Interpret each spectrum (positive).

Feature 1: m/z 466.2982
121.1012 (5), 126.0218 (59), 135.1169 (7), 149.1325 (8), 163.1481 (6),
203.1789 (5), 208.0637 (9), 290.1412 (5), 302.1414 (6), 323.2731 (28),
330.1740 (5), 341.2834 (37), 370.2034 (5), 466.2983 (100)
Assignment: Taurolithocholic acid, C26H45NO5S, [M+H-H2O]+, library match (level 2). SMILES CC(CCC(=O)NCCS(=O)(=O)O)C1CCC2C3CCC4CC(O)CCC4(C)C3CCC12C. tR 771 s.

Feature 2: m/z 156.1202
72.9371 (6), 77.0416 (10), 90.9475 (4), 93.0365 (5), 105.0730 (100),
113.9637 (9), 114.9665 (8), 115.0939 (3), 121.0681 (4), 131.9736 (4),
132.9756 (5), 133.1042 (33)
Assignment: No annotation. tR 769 s.

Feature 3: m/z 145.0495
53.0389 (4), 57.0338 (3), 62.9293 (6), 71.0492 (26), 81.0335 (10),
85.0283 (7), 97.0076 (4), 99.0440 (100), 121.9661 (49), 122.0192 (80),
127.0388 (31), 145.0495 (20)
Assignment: Fragments: 127.0388 C6H7O3+, 99.0440 C5H7O2+, 71.0492 C4H7O+. Composition C6H9O4+; not identified further. tR 768 s.

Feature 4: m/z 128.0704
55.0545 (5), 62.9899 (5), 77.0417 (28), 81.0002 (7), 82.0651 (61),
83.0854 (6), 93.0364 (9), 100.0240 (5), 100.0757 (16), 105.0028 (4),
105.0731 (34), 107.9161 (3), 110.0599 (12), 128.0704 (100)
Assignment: Fragments: 100.0757 C5H10NO+, 82.0651 C5H8N+. Composition C6H10NO2+; not identified further. tR 765 s.

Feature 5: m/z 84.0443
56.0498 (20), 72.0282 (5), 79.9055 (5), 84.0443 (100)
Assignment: Likely formula C4H5NO ([M+H]+, ion C4H6NO+). tR 768 s.
Candidates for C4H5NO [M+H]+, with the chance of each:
  3-methylideneazetidin-2-one, C=C1CNC1=O 7%
  allyl isocyanate, C=CCN=C=O 4%
  3-ethenylaziridin-2-one, C=CC1NC1=O 4%
  something else 85%

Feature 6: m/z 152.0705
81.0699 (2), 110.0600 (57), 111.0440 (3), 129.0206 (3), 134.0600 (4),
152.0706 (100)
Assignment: Main product ions: 134.0600 C8H8NO+, 111.0440 C6H7O2+, 110.0600 C6H8NO+. Composition C8H10NO2+; not identified further. tR 766 s.

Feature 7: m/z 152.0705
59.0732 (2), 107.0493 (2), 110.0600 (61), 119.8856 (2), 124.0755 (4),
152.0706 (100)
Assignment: Main product ions: 124.0755 C7H10NO+, 110.0600 C6H8NO+. Likely formula C8H9NO2 ([M+H]+, ion C8H10NO2+). tR 773 s.
Candidates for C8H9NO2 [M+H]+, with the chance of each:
  Acetaminophen, CC(=O)Nc1ccc(O)cc1 30%
  something else 70%

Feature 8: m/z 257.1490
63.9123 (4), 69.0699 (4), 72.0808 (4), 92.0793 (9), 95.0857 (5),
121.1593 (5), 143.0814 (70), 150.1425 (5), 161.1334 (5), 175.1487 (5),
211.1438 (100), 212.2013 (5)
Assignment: Fragments: 211.1438 C11H19N2O2+, 143.0814 C6H11N2O2+, 95.0857 C7H11+. Likely formula C12H20N2O4 ([M+H]+, ion C12H21N2O4+). Likely class: Carboxylic acids and derivatives. tR 772 s.

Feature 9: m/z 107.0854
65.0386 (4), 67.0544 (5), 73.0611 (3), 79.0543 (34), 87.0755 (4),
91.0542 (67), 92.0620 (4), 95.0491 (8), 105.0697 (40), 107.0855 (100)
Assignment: Fragment formulas: 91.0542 C7H7+, 79.0543 C6H7+, 67.0544 C5H7+, 65.0386 C5H5+. Composition C8H11+; not identified further. tR 775 s.

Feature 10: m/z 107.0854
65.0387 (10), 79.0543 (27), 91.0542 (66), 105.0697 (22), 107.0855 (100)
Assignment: Composition C8H11+; not identified further. May be an in-source fragment. tR 767 s.

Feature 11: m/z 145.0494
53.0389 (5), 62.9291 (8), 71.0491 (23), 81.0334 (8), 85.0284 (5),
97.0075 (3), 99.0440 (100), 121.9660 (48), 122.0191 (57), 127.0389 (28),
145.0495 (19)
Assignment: Fragments: 127.0389 C6H7O3+, 99.0440 C5H7O2+, 71.0491 C4H7O+. Composition C6H9O4+; not identified further. tR 775 s.

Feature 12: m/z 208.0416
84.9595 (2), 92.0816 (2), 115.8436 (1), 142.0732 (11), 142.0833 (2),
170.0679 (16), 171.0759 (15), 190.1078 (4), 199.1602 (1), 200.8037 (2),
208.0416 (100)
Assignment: No confident match or formula. tR 770 s.

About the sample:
Species: Homo sapiens
Sample: method: LC-MS/MS positive, data-dependent MS2 setting IE1; material: vaginal fluid
Study: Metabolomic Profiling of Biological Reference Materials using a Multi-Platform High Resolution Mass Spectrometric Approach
